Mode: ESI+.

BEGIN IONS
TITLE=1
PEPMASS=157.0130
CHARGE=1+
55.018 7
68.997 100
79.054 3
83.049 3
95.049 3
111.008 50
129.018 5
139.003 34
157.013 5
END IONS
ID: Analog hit: 3-(4-methoxy-6-oxopyran-2-yl)butanoic acid | COc1cc(C(C)CC(=O)O)oc(=O)c1 | [M+H]+ | delta -56.0626 | -C4H8. So [M+H]+ of C6H4O5. The link is tentative. It comes off at 0.7 min. Collision energy 60.
Annotated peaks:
55.018 C3H3O+
68.997 C3HO2+ (C3H4O3 lost)
111.008 C5H3O3+ (CH2O2 lost)
157.013 precursor

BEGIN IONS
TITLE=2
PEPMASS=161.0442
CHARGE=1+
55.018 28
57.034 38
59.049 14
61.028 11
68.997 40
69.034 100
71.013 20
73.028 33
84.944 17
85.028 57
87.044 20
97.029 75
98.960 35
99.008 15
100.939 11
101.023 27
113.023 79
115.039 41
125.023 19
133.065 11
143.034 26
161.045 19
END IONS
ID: Composition C6H9O5+; not identified further. Confidence 1.00. It comes off at 0.7 min. Collision energy 60.
Candidates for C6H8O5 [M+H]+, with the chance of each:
3-dehydrolevoglucosan, O=C1C(O)C2COC(O2)C1O 14%
other 86%
Annotated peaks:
55.018 C3H3O+
57.034 C3H5O+
59.049 C3H7O+
61.028 C2H5O2+
68.997 C3HO2+ (C3H8O3 lost)
69.034 C4H5O+ (C2H4O4 lost)
71.013 C3H3O2+ (C3H6O3 lost)
73.028 C3H5O2+ (C3H4O3 lost)
85.028 C4H5O2+ (C2H4O3 lost)
87.044 C4H7O2+ (C2H2O3 lost)
97.029 C5H5O2+ (CH2O2 + H2O lost)
99.008 C4H3O3+ (C2H6O2 lost)
101.023 C4H5O3+ (C2H4O2 lost)
113.023 C5H5O3+ (CH4O2 lost)
115.039 C5H7O3+ (CH2O2 lost)
125.023 C6H5O3+ (2 H2O lost)
143.034 C6H7O4+ (H2O lost)
161.045 precursor

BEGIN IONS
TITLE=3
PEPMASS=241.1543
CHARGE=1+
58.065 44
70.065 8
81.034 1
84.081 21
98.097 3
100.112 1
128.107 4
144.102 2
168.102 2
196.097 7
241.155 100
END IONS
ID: Composition C12H21N2O3+; not identified further. Confidence 1.00. It comes off at 0.7 min. Collision energy 60.
Candidates, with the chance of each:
N,N-dimethyl-prolyl-proline, C[N+]1(C)CCCC1C(=O)N1CCCC1C(=O)O as [M]+ 30%
CN(C)CCC=CC(=O)N1CCCC1C(=O)O as [M+H]+ (in silico) 3%
other 67%
Annotated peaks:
58.065 C3H8N+
70.065 C4H8N+
84.081 C5H10N+
98.097 C6H12N+
128.107 C7H14NO+
196.097 C10H14NO3+ (C2H7N lost)
241.155 precursor

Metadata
Organism or sample type: Cormus domestica
MS platform: Thermo Q Exactive Orbitrap
Material: fruit
Time: T1 (harvest ripening stage 1)
Method: positive mode, data-dependent top5 MS2
Extract: ethanol:water 4:1
Sample: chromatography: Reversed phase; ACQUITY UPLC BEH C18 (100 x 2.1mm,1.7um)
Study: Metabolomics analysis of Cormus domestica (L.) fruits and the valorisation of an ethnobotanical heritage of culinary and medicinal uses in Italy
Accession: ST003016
